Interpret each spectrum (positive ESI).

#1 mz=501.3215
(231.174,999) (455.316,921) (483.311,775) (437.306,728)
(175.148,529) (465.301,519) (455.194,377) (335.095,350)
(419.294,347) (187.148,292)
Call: Composition C30H45O6+; not identified further. RT 5.1 min.
Fragment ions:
  175.148 C13H19+
  187.148 C14H19+
  231.174 C16H23O+
  419.294 C29H39O2+ (loss of CH6O4)
  437.306 C29H41O3+ (loss of CH2O2 + H2O)
  455.316 C29H43O4+ (loss of CH2O2)
  465.301 C30H41O4+ (loss of 2 H2O)
  483.311 C30H43O5+ (loss of H2O)

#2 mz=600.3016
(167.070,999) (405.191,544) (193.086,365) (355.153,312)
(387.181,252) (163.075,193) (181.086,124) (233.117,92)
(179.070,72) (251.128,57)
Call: Ion C29H46NO12+, likely [M+NH4]+ of C29H42O12; structure open. RT 4.5 min.
Fragment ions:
  163.075 C10H11O2+
  167.070 C9H11O3+
  179.070 C10H11O3+
  181.086 C10H13O3+
  193.086 C11H13O3+
  233.117 C14H17O3+
  251.128 C14H19O4+
  405.191 C22H29O7+

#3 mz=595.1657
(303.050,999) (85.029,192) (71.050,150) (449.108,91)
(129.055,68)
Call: Neutral formula C27H30O15 ([M+H]+); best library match Quercetin-3,7-O-alpha-L-dirhamnopyranoside, SMILES CC1OC(Oc2cc(O)c3c(=O)c(OC4OC(C)C(O)C(O)C4O)c(-c4ccc(O)c(O)c4)oc3c2)C(O)C(O)C1O. Stereochemistry is not determined. (Flavonoids). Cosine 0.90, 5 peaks. RT 4.2 min.
Fragment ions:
  71.050 C4H7O+
  85.029 C4H5O2+
  129.055 C6H9O3+
  303.050 C15H11O7+
  449.108 C21H21O11+

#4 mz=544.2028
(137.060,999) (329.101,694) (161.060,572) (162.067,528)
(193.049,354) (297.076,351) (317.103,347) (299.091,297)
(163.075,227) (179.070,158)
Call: Ion C24H34NO13+, likely [M+NH4]+ of C24H30O13; structure open. Class: Lignan glycosides. RT 3.6 min.
Fragment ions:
  137.060 C8H9O2+
  161.060 C10H9O2+
  162.067 C10H10O2+•
  163.075 C10H11O2+
  179.070 C10H11O3+
  193.049 C10H9O4+
  297.076 C17H13O5+
  299.091 C17H15O5+
  317.103 C17H17O6+

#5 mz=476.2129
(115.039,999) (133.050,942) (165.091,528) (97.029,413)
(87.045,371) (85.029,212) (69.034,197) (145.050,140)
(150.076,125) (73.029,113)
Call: Level 3: related to the [M+NH4]+ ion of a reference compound, CC(C)=CCc1cc(OC2OC(COC3OCC(O)(CO)C3O)C(O)C(O)C2O)ccc1O, with -CH2 (-14.0157 Da). So [M+NH4]+ of C21H30O11. Suggests one CH2 fewer (demethylated form or lower homolog). The scaffold is a hypothesis. RT 4.8 min.
Fragment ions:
  69.034 C4H5O+
  73.029 C3H5O2+
  85.029 C4H5O2+
  87.045 C4H7O2+
  97.029 C5H5O2+
  115.039 C5H7O3+
  133.050 C5H9O4+
  145.050 C6H9O4+
  150.076 C5H12NO4+
  165.091 C10H13O2+

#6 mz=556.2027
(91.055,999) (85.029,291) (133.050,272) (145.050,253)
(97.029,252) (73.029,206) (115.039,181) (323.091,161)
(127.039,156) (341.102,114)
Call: Ion C25H34NO13+, likely [M+NH4]+ of C25H30O13; structure open. RT 4.8 min.
Fragment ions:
  73.029 C3H5O2+
  85.029 C4H5O2+
  91.055 C7H7+
  97.029 C5H5O2+
  115.039 C5H7O3+
  127.039 C6H7O3+
  133.050 C5H9O4+
  145.050 C6H9O4+
Structure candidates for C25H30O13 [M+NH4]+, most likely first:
  O=C(OCc1ccccc1)c1cc(O)ccc1OC1OC(COC2OCC(O)C(O)C2O)C(O)C(O)C1O (in silico), p=8%
  O=C(OCc1ccccc1)c1c(O)cccc1OC1OC(COC2OCC(O)C(O)C2O)C(O)C(O)C1O (in silico), p=5%
  O=C(OCc1ccccc1)c1ccc(OC2OC(COC3OCC(O)C(O)C3O)C(O)C(O)C2O)cc1O, p=4%
  other, p=83%

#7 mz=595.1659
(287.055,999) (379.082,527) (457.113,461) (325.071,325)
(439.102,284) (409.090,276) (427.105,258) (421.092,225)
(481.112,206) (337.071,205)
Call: Level 2: Vicenin 2 | C27H30O15 | [M+H]+ | O=c1cc(-c2ccc(O)cc2)oc2c(C3OC(CO)C(O)C(O)C3O)c(O)c(C3OC(CO)C(O)C(O)C3O)c(O)c12. Class: Phenylpropanoids and polyketides > Flavonoids. RT 3.8 min.
Fragment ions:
  287.055 C15H11O6+
  325.071 C18H13O6+
  337.071 C19H13O6+
  427.105 C22H19O9+
  457.113 C23H21O10+
  481.112 C25H21O10+

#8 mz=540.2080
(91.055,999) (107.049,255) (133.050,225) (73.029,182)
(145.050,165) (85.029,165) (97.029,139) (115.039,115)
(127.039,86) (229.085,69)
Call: Ion C25H34NO12+, likely [M+NH4]+ of C25H30O12; structure open. RT 5.4 min.
Fragment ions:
  73.029 C3H5O2+
  85.029 C4H5O2+
  91.055 C7H7+
  97.029 C5H5O2+
  107.049 C7H7O+
  115.039 C5H7O3+
  127.039 C6H7O3+
  133.050 C5H9O4+
  145.050 C6H9O4+
  229.085 C14H13O3+

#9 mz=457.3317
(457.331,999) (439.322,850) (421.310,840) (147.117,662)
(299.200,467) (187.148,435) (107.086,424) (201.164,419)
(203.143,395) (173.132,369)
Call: Composition C29H45O4+; not identified further. RT 5.3 min.
Fragment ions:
  107.086 C8H11+
  147.117 C11H15+
  173.132 C13H17+
  187.148 C14H19+
  201.164 C15H21+
  203.143 C14H19O+
  299.200 C20H27O2+
  421.310 C29H41O2+ (loss of 2 H2O)
  439.322 C29H43O3+ (loss of H2O)
  457.331 precursor

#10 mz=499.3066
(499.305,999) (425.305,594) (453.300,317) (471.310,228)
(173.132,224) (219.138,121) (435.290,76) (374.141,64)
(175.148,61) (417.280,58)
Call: Tentative composition C30H43O6+. RT 5.7 min.
Fragment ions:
  173.132 C13H17+
  175.148 C13H19+
  219.138 C14H19O2+
  417.280 C29H37O2+ (loss of CH6O4)
  425.305 C28H41O3+ (loss of C2H2O3)
  435.290 C29H39O3+ (loss of CH2O2 + H2O)
  453.300 C29H41O4+ (loss of CH2O2)
  471.310 C29H43O5+ (loss of CO)
  499.305 precursor

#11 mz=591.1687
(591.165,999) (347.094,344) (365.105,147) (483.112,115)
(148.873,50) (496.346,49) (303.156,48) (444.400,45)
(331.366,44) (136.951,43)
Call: Ion C26H32NaO14+, likely [M+Na]+ of C26H32O14; structure open. RT 4.7 min.
Fragment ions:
  303.156 C16H24NaO4+
  347.094 C12H20NaO10+
  365.105 C12H22NaO11+
  591.165 precursor
Structure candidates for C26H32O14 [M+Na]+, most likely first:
  O=C(OCc1ccccc1)c1c(O)cccc1OC1OC(COC2OC(CO)C(O)C(O)C2O)C(O)C(O)C1O (in silico), p=13%
  other, p=87%

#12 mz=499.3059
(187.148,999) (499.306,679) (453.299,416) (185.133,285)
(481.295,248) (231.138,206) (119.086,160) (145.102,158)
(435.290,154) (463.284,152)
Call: Composition C30H43O6+; not identified further. RT 4.6 min.
Fragment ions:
  119.086 C9H11+
  145.102 C11H13+
  185.133 C14H17+
  187.148 C14H19+
  231.138 C15H19O2+
  435.290 C29H39O3+ (loss of CH2O2 + H2O)
  453.299 C29H41O4+ (loss of CH2O2)
  463.284 C30H39O4+ (loss of 2 H2O)
  481.295 C30H41O5+ (loss of H2O)
  499.306 precursor

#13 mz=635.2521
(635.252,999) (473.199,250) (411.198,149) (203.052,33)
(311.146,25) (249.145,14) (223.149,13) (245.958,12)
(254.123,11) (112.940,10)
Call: Ion C26H44NaO16+, likely [M+Na]+ of C26H44O16; structure open. RT 4.0 min.
Fragment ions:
  203.052 C6H12NaO6+
  223.149 C17H19+
  249.145 C13H22NaO3+
  311.146 C14H24NaO6+
  411.198 C19H32NaO8+
  473.199 C20H34NaO11+
  635.252 precursor
Structure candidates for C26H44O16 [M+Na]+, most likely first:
  CC(CC=CCC(C)C(CC(=O)O)OC1OC(CO)C(O)C(O)C1O)C(CC(=O)O)OC1OC(CO)C(O)C(O)C1O, p=19%
  other, p=81%

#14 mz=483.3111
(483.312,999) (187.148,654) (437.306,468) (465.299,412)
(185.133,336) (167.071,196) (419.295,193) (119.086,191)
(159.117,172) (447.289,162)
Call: Composition C30H43O5+; not identified further. RT 5.1 min.
Fragment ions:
  119.086 C9H11+
  159.117 C12H15+
  167.071 C9H11O3+
  185.133 C14H17+
  187.148 C14H19+
  419.295 C29H39O2+ (loss of CH2O2 + H2O)
  437.306 C29H41O3+ (loss of CH2O2)
  447.289 C30H39O3+ (loss of 2 H2O)
  465.299 C30H41O4+ (loss of H2O)
  483.312 precursor

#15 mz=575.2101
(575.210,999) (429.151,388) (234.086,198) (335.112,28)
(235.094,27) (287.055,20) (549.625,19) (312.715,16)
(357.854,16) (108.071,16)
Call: Composition C27H36NaO12+; not identified further. RT 4.8 min.
Fragment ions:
  234.086 C11H15NaO4+•
  235.094 C11H16NaO4+
  287.055 C15H11O6+
  429.151 C21H26NaO8+
  575.210 precursor

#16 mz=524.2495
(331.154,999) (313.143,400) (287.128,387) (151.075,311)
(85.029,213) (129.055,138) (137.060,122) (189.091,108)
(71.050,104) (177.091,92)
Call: C26H34O10, [M+NH4]+: Icariside E4 or an isomer (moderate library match). c1cc(C2Oc3c(OC)cc(CCCO)cc3C2CO)cc(OC)c1OC1OC(C)C(O)C(O)C1O. Belongs to 2-arylbenzofuran flavonoids. RT 4.8 min.
Fragment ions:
  71.050 C4H7O+
  85.029 C4H5O2+
  129.055 C6H9O3+
  137.060 C8H9O2+
  151.075 C9H11O2+
  177.091 C11H13O2+
  287.128 C17H19O4+
  313.143 C19H21O4+
  331.154 C19H23O5+

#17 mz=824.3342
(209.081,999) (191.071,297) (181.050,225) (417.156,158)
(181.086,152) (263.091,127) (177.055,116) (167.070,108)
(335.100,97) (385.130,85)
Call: Ion C39H54NO18+, likely [M+NH4]+ of C39H50O18; structure open. Class: Lignan glycosides. RT 5.1 min.
Fragment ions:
  167.070 C9H11O3+
  177.055 C10H9O3+
  181.050 C9H9O4+
  181.086 C10H13O3+
  191.071 C11H11O3+
  209.081 C11H13O4+
  263.091 C14H15O5+
  385.130 C21H21O7+
  417.156 C22H25O8+
Structure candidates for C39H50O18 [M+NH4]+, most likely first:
  COc1cc(C2OCC3C(c4cc(OC)c(OC(CO)C(O)c5cc(OC)c(OC6OC(CO)C(O)C(O)C6O)c(OC)c5)c(OC)c4)OCC23)cc(OC)c1O, p=9%
  COc1cc(C(O)C(CO)Oc2c(OC)cc(C3OCC4C(c5cc(OC)c(OC6OC(CO)C(O)C(O)C6O)c(OC)c5)OCC34)cc2OC)cc(OC)c1O, p=7%
  other, p=84%

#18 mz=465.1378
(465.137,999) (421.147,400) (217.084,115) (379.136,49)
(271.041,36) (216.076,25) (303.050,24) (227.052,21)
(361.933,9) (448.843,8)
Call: Ion C20H26NaO11+, likely [M+Na]+ of C20H26O11; structure open. RT 5.4 min.
Fragment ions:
  217.084 C11H14NaO3+
  227.052 C8H12NaO6+
  379.136 C17H24NaO8+ (loss of C3H2O3)
  421.147 C19H26NaO9+ (loss of CO2)
  465.137 precursor
Structure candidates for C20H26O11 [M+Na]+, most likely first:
  CC=Cc1cc(OC)c(OC2OC(COC(=O)CC(=O)O)C(O)C(O)C2O)c(OC)c1 (in silico), p=18%
  other, p=82%

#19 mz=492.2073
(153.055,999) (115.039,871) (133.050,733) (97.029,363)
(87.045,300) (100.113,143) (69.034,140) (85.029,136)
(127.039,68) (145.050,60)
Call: Composition C21H34NO12+; not identified further. RT 4.1 min.
Fragment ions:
  69.034 C4H5O+
  85.029 C4H5O2+
  87.045 C4H7O2+
  97.029 C5H5O2+
  115.039 C5H7O3+
  127.039 C6H7O3+
  133.050 C5H9O4+
  145.050 C6H9O4+
  153.055 C8H9O3+

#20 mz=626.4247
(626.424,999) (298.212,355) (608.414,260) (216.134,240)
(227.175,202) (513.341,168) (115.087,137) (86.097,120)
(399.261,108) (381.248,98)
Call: Ion C30H56N7O7+, likely [M+H]+ of C30H55N7O7; structure open. Class: Carboxylic acids and derivatives. RT 5.2 min.
Fragment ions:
  86.097 C5H12N+
  115.087 C5H11N2O+
  216.134 C9H18N3O3+
  227.175 C12H23N2O2+
  298.212 C15H28N3O3+
  399.261 C19H35N4O5+
  513.341 C24H45N6O6+
  608.414 C30H54N7O6+ (loss of H2O)
  626.424 precursor

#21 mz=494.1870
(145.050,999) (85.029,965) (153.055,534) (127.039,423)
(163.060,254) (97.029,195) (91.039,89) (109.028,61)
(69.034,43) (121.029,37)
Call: Ion C20H32NO13+, likely [M+NH4]+ of C20H28O13; structure open. RT 3.8 min.
Fragment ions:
  69.034 C4H5O+
  85.029 C4H5O2+
  91.039 C3H7O3+
  97.029 C5H5O2+
  109.028 C6H5O2+
  127.039 C6H7O3+
  145.050 C6H9O4+
  153.055 C8H9O3+
  163.060 C6H11O5+
Structure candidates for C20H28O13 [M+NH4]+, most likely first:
  COC(=O)c1ccc(OC2OC(CO)C(O)C(O)C2OC2OC(CO)C(O)C(O)C2O)cc1, p=9%
  COC(=O)c1ccc(OC2OC(CO)C(OC3OC(CO)C(O)C(O)C3O)C(O)C2O)cc1, p=7%
  COC(=O)c1ccccc1OC1OC(COC2OC(CO)C(O)C(O)C2O)C(O)C(O)C1O (in silico), p=7%
  COC(=O)c1ccccc1OC1OC(CO)C(O)C(O)C1OC1OC(CO)C(O)C(O)C1O, p=4%
  COC(=O)c1ccccc1OC1OC(CO)C(OC2OC(CO)C(O)C(O)C2O)C(O)C1O, p=3%
  other, p=70%

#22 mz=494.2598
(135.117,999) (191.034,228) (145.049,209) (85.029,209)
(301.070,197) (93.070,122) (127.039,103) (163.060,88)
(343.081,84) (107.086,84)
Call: Ion C22H40NO11+, likely [M+NH4]+ of C22H36O11; structure open. Class: Prenol lipids. RT 4.8 min.
Fragment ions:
  85.029 C4H5O2+
  93.070 C7H9+
  107.086 C8H11+
  127.039 C6H7O3+
  135.117 C10H15+
  145.049 C6H9O4+
  163.060 C6H11O5+
  191.034 C10H7O4+

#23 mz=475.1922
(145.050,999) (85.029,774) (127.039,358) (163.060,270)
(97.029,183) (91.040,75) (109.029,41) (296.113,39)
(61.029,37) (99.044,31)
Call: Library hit: amygdalin; C20H27NO11; [M+NH4]+; N#CC(OC1OC(COC2OC(CO)C(O)C(O)C2O)C(O)C(O)C1O)c1ccccc1. Regioisomers cannot be ruled out by MS2. Compound class: Organooxygen compounds. RT 3.8 min.
Fragment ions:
  61.029 C2H5O2+
  85.029 C4H5O2+
  91.040 C3H7O3+
  97.029 C5H5O2+
  99.044 C5H7O2+
  109.029 C6H5O2+
  127.039 C6H7O3+
  145.050 C6H9O4+
  163.060 C6H11O5+
  296.113 C14H18NO6+

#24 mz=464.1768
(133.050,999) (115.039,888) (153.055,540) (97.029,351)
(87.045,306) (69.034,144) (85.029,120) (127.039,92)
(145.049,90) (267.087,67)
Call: C19H26O12, [M+NH4]+: Gaultherin or an isomer (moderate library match). O1C(COC2OCC(O)C(O)C2O)C(O)C(O)C(O)C1Oc1ccccc1C(=O)OC. Compound class: Organic oxygen compounds / Organooxygen compounds. RT 4.1 min.
Fragment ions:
  69.034 C4H5O+
  85.029 C4H5O2+
  87.045 C4H7O2+
  97.029 C5H5O2+
  115.039 C5H7O3+
  127.039 C6H7O3+
  133.050 C5H9O4+
  145.049 C6H9O4+
  153.055 C8H9O3+

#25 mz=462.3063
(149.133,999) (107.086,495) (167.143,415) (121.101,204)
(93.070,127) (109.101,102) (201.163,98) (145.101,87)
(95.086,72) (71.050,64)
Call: Ion C23H44NO8+, likely [M+NH4]+ of C23H40O8; structure open. RT 4.6 min.
Fragment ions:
  71.050 C4H7O+
  93.070 C7H9+
  95.086 C7H11+
  107.086 C8H11+
  109.101 C8H13+
  121.101 C9H13+
  145.101 C11H13+
  149.133 C11H17+
  167.143 C11H19O+
  201.163 C15H21+

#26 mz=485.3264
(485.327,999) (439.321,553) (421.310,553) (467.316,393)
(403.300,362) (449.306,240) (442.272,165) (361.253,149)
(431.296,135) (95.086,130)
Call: Composition C30H45O5+; not identified further. RT 4.7 min.
Fragment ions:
  95.086 C7H11+
  403.300 C29H39O+ (loss of CH6O4)
  421.310 C29H41O2+ (loss of CH2O2 + H2O)
  431.296 C30H39O2+ (loss of 3 H2O)
  439.321 C29H43O3+ (loss of CH2O2)
  442.272 C27H38O5+•
  449.306 C30H41O3+ (loss of 2 H2O)
  467.316 C30H43O4+ (loss of H2O)
  485.327 precursor

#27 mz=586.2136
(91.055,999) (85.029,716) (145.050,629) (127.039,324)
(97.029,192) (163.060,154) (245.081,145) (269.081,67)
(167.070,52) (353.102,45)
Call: Ion C26H36NO14+, likely [M+NH4]+ of C26H32O14; structure open. RT 4.7 min.
Fragment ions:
  85.029 C4H5O2+
  91.055 C7H7+
  97.029 C5H5O2+
  127.039 C6H7O3+
  145.050 C6H9O4+
  163.060 C6H11O5+
  167.070 C9H11O3+
  245.081 C14H13O4+
  269.081 C16H13O4+

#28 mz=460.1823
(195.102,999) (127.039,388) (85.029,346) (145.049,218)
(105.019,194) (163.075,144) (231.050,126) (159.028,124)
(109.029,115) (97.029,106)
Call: Ion C20H30NO11+, likely [M+NH4]+ of C20H26O11; structure open. RT 5.4 min.
Fragment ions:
  85.029 C4H5O2+
  97.029 C5H5O2+
  105.019 C3H5O4+
  109.029 C6H5O2+
  127.039 C6H7O3+
  145.049 C6H9O4+
  159.028 C6H7O5+
  163.075 C10H11O2+
  195.102 C11H15O3+
  231.050 C9H11O7+
Structure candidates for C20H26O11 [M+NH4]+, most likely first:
  C=CCc1cc(OC)c(OC2OC(COC(=O)CC(=O)O)C(O)C(O)C2O)c(OC)c1 (in silico), p=11%
  other, p=89%

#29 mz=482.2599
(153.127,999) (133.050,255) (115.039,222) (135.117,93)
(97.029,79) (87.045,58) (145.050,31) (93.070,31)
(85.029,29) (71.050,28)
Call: Ion C21H40NO11+, likely [M+NH4]+ of C21H36O11; structure open. RT 4.5 min.
Fragment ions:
  87.045 C4H7O2+
  97.029 C5H5O2+
  115.039 C5H7O3+
  133.050 C5H9O4+
  135.117 C10H15+
  153.127 C10H17O+
Structure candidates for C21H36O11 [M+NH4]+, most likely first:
  C=CC1(C)CCC(C(C)(C)OC2OC(COC3OCC(O)(CO)C3O)C(O)C(O)C2O)O1, p=13%
  CC1(C)C2CCC(O)(COC3OC(COC4OCC(O)(CO)C4O)C(O)C(O)C3O)C1C2, p=4%
  CC1(C)OC2(C)CCC1CC2OC1OC(COC2OCC(O)(CO)C2O)C(O)C(O)C1O, p=4%
  Linalool oxide D 3-[apiosyl-(1->6)-glucoside], C=CC1(C)CCC(OC2OC(COC3OCC(O)(CO)C3O)C(O)C(O)C2O)C(C)(C)O1, p=4%
  other, p=75%

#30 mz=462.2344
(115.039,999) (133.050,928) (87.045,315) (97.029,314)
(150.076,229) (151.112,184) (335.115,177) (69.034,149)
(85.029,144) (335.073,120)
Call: Composition C21H36NO10+; not identified further. RT 5.3 min.
Fragment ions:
  69.034 C4H5O+
  85.029 C4H5O2+
  87.045 C4H7O2+
  97.029 C5H5O2+
  115.039 C5H7O3+
  133.050 C5H9O4+
  150.076 C5H12NO4+
  151.112 C10H15O+

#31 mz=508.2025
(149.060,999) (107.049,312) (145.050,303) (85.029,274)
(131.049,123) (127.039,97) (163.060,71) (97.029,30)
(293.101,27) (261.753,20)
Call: Ion C21H34NO13+, likely [M+NH4]+ of C21H30O13; structure open. RT 3.4 min.
Fragment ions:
  85.029 C4H5O2+
  107.049 C7H7O+
  127.039 C6H7O3+
  131.049 C9H7O+
  145.050 C6H9O4+
  149.060 C9H9O2+
  163.060 C6H11O5+

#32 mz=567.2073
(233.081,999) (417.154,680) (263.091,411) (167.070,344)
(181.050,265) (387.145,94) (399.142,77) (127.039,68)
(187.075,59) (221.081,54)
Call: Ion C27H35O13+, likely [M+H]+ of C27H34O13; structure open. Class: Lignan glycosides. RT 4.9 min.
Fragment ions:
  127.039 C6H7O3+
  167.070 C9H11O3+
  181.050 C9H9O4+
  187.075 C12H11O2+
  221.081 C12H13O4+
  233.081 C13H13O4+
  263.091 C14H15O5+
  387.145 C21H23O7+
  399.142 C22H23O7+
  417.154 C22H25O8+

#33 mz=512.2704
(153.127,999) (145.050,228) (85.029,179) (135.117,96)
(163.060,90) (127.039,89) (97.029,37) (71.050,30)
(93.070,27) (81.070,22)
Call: Ion C22H42NO12+, likely [M+NH4]+ of C22H38O12; structure open. RT 4.3 min.
Fragment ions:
  85.029 C4H5O2+
  127.039 C6H7O3+
  135.117 C10H15+
  145.050 C6H9O4+
  153.127 C10H17O+
  163.060 C6H11O5+

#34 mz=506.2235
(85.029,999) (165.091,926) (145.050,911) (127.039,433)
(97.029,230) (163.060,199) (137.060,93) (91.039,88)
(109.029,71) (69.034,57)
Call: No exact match. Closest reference: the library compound, C=CCc1ccc(OC2OC(COC3OC(CO)C(O)C(O)C3O)C(O)C(O)C2O)c(O)c1 ([M+NH4]+ 492.2076), shifted by +14.0157 (+CH2). Likely C22H32O12, observed as [M+NH4]+. Suggests one more CH2 (methylated form or homolog). RT 4.5 min.
Fragment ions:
  69.034 C4H5O+
  85.029 C4H5O2+
  91.039 C3H7O3+
  97.029 C5H5O2+
  109.029 C6H5O2+
  127.039 C6H7O3+
  137.060 C8H9O2+
  145.050 C6H9O4+
  163.060 C6H11O5+
  165.091 C10H13O2+

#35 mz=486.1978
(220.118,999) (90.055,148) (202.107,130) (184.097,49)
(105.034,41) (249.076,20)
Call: Composition C22H32NO11+; not identified further. Class: Fatty Acyls. RT 5.1 min.
Fragment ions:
  90.055 C3H8NO2+
  105.034 C7H5O+
  184.097 C9H14NO3+
  202.107 C9H16NO4+
  220.118 C9H18NO5+

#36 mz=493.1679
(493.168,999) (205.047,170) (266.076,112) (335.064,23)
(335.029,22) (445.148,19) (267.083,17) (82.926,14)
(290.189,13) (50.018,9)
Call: Ion C22H30NaO11+, likely [M+Na]+ of C22H30O11; structure open. RT 3.5 min.
Fragment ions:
  205.047 C9H10NaO4+
  266.076 C11H15NaO6+•
  267.083 C11H16NaO6+
  445.148 C21H26NaO9+ (loss of CH4O2)
  493.168 precursor
Structure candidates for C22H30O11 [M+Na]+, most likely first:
  COc1cc(C(O)C(CO)Oc2c(OC)cc(C(O)C(O)CO)cc2OC)cc(OC)c1O (in silico), p=18%
  other, p=82%

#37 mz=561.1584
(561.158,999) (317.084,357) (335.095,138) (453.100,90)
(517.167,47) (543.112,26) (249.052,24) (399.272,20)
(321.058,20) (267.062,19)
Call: Ion C25H30NaO13+, likely [M+Na]+ of C25H30O13; structure open. RT 4.8 min.
Fragment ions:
  249.052 C14H10NaO3+
  267.062 C14H12NaO4+
  317.084 C11H18NaO9+
  321.058 C13H14NaO8+
  335.095 C11H20NaO10+
  453.100 C18H22NaO12+
  517.167 C24H30NaO11+ (loss of CO2)
  561.158 precursor
Structure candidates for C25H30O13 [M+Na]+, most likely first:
  O=C(OCc1ccccc1)c1c(O)cccc1OC1OC(COC2OCC(O)C(O)C2O)C(O)C(O)C1O (in silico), p=15%
  O=C(OCc1ccccc1)c1c(O)cccc1OC1OC(COC2OCC(O)(CO)C2O)C(O)C(O)C1O, p=8%
  other, p=77%

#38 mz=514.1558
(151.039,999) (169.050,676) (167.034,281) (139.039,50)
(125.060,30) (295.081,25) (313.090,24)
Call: Ion C22H28NO13+, likely [M+NH4]+ of C22H24O13; structure open. Class: Tannins. RT 4.1 min.
Fragment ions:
  139.039 C7H7O3+
  151.039 C8H7O3+
  167.034 C8H7O4+
  169.050 C8H9O4+
Structure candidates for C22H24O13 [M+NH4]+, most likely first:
  COc1cc(C(=O)Oc2cc(OC3OC(CO)C(O)C(O)C3O)cc(O)c2CC(=O)O)ccc1O, p=12%
  other, p=88%

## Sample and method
Sample origin: Amelanchier arborea
Acquired on: Orbitrap Fusion
Study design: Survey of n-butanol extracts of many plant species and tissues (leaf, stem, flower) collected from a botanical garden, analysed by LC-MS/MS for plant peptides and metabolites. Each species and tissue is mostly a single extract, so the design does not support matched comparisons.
Setting: botanical garden, adult live plants
Material: stem
Title: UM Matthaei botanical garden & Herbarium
